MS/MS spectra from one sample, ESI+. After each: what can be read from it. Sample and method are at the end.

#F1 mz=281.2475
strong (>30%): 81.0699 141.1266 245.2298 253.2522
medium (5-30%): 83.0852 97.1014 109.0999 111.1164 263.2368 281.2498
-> Composition C18H33O2+; not identified further. Confidence 1.00. RT = 398 s.
Annotated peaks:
- m/z 81.0699 C6H9+
- m/z 83.0852 C6H11+
- m/z 97.1014 C7H13+
- m/z 111.1164 C8H15+
- m/z 141.1266 C9H17O+
- m/z 253.2522 C17H33O+
- m/z 263.2368 C18H31O+
- m/z 281.2498 C18H33O2+ (precursor)

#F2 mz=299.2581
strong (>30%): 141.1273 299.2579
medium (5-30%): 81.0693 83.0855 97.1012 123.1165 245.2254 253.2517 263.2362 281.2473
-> Composition C18H35O3+; not identified further. Likely class: Fatty Acyls. Confidence 1.00. RT = 398 s.
Annotated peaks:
- m/z 81.0693 C6H9+
- m/z 83.0855 C6H11+
- m/z 97.1012 C7H13+
- m/z 123.1165 C9H15+
- m/z 141.1273 C9H17O+
- m/z 245.2254 C18H29+
- m/z 253.2517 C17H33O+
- m/z 263.2362 C18H31O+
- m/z 281.2473 C18H33O2+
- m/z 299.2579 C18H35O3+ (precursor)

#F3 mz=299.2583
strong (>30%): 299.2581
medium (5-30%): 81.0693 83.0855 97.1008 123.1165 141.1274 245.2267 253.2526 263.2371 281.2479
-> Composition C18H35O3+; not identified further. Confidence 1.00. RT = 399 s.
Annotated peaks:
- m/z 81.0693 C6H9+
- m/z 83.0855 C6H11+
- m/z 97.1008 C7H13+
- m/z 123.1165 C9H15+
- m/z 141.1274 C9H17O+
- m/z 245.2267 C18H29+
- m/z 253.2526 C17H33O+
- m/z 263.2371 C18H31O+
- m/z 281.2479 C18H33O2+
- m/z 299.2581 C18H35O3+ (precursor)

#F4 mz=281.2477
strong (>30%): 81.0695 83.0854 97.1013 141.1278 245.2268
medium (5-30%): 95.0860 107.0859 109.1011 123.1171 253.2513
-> Composition C18H33O2+; not identified further. Confidence 1.00. RT = 399 s.
Annotated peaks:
- m/z 81.0695 C6H9+
- m/z 83.0854 C6H11+
- m/z 95.0860 C7H11+
- m/z 97.1013 C7H13+
- m/z 107.0859 C8H11+
- m/z 109.1011 C8H13+
- m/z 123.1171 C9H15+
- m/z 141.1278 C9H17O+
- m/z 245.2268 C18H29+
- m/z 253.2513 C17H33O+

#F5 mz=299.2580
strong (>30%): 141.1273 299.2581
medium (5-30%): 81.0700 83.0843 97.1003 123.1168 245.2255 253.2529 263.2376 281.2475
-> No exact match. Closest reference: FA 18:2 ([M+H]+ 281.2475), shifted by +18.0106 (+H2O). Ion formula C18H35O3+. Treat the relationship as a lead only. RT = 400 s.
Annotated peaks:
- m/z 81.0700 C6H9+
- m/z 97.1003 C7H13+
- m/z 123.1168 C9H15+
- m/z 141.1273 C9H17O+
- m/z 245.2255 C18H29+
- m/z 263.2376 C18H31O+
- m/z 281.2475 C18H33O2+
- m/z 299.2581 C18H35O3+ (precursor)

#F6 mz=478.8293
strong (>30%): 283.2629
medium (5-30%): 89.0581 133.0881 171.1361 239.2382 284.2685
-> Unassigned. RT = 443 s

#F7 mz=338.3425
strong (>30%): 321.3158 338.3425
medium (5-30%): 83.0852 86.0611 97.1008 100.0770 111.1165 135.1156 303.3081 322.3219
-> Composition C22H44NO+; not identified further. Confidence 0.97. RT = 502 s.
Annotated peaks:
- m/z 83.0852 C6H11+
- m/z 97.1008 C7H13+
- m/z 111.1165 C8H15+
- m/z 135.1156 C10H15+
- m/z 321.3158 C22H41O+
- m/z 338.3425 C22H44NO+ (precursor)

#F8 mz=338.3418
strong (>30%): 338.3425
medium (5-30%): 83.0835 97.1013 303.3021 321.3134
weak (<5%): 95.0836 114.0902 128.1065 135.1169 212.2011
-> Ion C22H44NO+, likely [M+H]+ of C22H43NO; structure open. Confidence 0.97. RT = 503 s.
Annotated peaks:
- m/z 97.1013 C7H13+
- m/z 114.0902 C6H12NO+
- m/z 128.1065 C7H14NO+
- m/z 135.1169 C10H15+
- m/z 212.2011 C13H26NO+
- m/z 321.3134 C22H41O+
- m/z 338.3425 C22H44NO+ (precursor)

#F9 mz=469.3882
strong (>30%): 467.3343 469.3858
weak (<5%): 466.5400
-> No confident match or formula. RT = 513 s

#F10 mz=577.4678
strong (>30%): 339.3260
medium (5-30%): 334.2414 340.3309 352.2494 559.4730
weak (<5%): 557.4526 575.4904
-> Ion C32H65O8+, likely [M+H]+ of C32H64O8; structure open. Confidence 0.91. RT = 520 s.
Structure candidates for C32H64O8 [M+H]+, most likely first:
- CCCCCCCCCCCCCCCCCC(=O)OCCCCOCCOCCOCCOCCOCCO 0.19
- CCCCCCCCCCCCCCCCCCCC(=O)OCCOCCOCCOCCOCCOCCO (in silico) 0.13
- CCCCCCCCC=CCCCCCCCCOCCOCCOCCOCCOCCOCCOCCO 0.03
- something else 0.65
Annotated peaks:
- m/z 339.3260 C22H43O2+

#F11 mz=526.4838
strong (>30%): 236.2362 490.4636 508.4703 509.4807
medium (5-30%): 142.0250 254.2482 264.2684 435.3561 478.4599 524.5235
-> Composition C32H64NO4+; not identified further. Confidence 1.00. RT = 540 s.
Annotated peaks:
- m/z 236.2362 C16H30N+
- m/z 254.2482 C16H32NO+
- m/z 264.2684 C18H34N+
- m/z 478.4599 C31H60NO2+
- m/z 490.4636 C32H60NO2+
- m/z 508.4703 C32H62NO3+

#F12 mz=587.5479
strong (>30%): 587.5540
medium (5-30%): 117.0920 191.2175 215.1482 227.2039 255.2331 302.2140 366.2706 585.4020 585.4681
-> Not annotated. RT = 542 s

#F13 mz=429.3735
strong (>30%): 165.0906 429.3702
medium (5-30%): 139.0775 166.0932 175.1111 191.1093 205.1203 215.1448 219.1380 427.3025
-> Composition C29H49O2+; not identified further. Confidence 0.98. RT = 548 s.
Annotated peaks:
- m/z 165.0906 C10H13O2+
- m/z 175.1111 C12H15O+
- m/z 219.1380 C14H19O2+
- m/z 429.3702 C29H49O2+ (precursor)

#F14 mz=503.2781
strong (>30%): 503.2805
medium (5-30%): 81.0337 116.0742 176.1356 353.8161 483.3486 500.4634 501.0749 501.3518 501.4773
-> Not annotated. RT = 557 s

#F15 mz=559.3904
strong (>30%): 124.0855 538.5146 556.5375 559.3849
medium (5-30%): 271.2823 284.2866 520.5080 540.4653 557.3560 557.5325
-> Not annotated. RT = 560 s

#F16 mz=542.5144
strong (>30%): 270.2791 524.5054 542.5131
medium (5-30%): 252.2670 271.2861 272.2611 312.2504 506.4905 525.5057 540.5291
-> Ion C33H68NO4+, likely [M+H]+ of C33H67NO4; structure open. Confidence 0.96. RT = 563 s.
Annotated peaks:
- m/z 252.2670 C17H34N+
- m/z 270.2791 C17H36NO+
- m/z 506.4905 C33H64NO2+
- m/z 524.5054 C33H66NO3+
- m/z 542.5131 C33H68NO4+ (precursor)

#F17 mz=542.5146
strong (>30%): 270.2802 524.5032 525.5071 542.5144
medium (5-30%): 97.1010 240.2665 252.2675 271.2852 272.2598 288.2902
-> Ion C33H68NO4+, likely [M+H]+ of C33H67NO4; structure open. Likely class: Sphingolipids. Confidence 0.98. RT = 564 s.
Annotated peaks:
- m/z 97.1010 C7H13+
- m/z 252.2675 C17H34N+
- m/z 270.2802 C17H36NO+
- m/z 288.2902 C17H38NO2+
- m/z 524.5032 C33H66NO3+
- m/z 542.5144 C33H68NO4+ (precursor)

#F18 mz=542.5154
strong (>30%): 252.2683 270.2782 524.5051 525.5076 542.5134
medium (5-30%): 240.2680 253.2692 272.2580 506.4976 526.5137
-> Ion C33H68NO4+, likely [M+H]+ of C33H67NO4; structure open. Confidence 0.97. RT = 565 s.
Annotated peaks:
- m/z 240.2680 C16H34N+
- m/z 252.2683 C17H34N+
- m/z 270.2782 C17H36NO+
- m/z 272.2580 C16H34NO2+
- m/z 524.5051 C33H66NO3+
- m/z 542.5134 C33H68NO4+ (precursor)

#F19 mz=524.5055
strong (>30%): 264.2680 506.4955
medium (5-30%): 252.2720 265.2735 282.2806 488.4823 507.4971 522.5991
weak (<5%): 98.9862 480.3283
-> Fragments are those of a ceramide. Mass fits Cer 18:1;O2/15:0, C33H65NO3, as [M+H]+. Double-bond positions are not determined. RT = 571 s.
Annotated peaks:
- m/z 264.2680 C18H34N+
- m/z 488.4823 C33H62NO+

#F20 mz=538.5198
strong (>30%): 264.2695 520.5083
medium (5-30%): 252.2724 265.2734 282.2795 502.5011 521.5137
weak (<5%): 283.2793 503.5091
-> Fragments are those of a ceramide. Mass fits Cer 18:1;O2/16:0, C34H67NO3, as [M+H]+. Double-bond positions are not determined. RT = 594 s.
Annotated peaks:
- m/z 264.2695 C18H34N+
- m/z 282.2795 C18H36NO+
- m/z 520.5083 C34H66NO2+

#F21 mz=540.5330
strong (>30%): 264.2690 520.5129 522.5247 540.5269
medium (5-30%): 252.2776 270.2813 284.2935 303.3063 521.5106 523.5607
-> Composition C34H70NO3+; not identified further. Confidence 0.92. RT = 596 s.
Annotated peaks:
- m/z 264.2690 C18H34N+
- m/z 284.2935 C18H38NO+
- m/z 522.5247 C34H68NO2+

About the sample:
Organism: Homo sapiens
MS platform: maXis impact HD
Extract: 90% ethanol-water
Method: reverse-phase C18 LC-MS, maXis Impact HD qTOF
Material: stool (fecal swab)
Study: American Gut Phase 1 - Metabolomics
Keywords: human, stool, fecal, metabolome
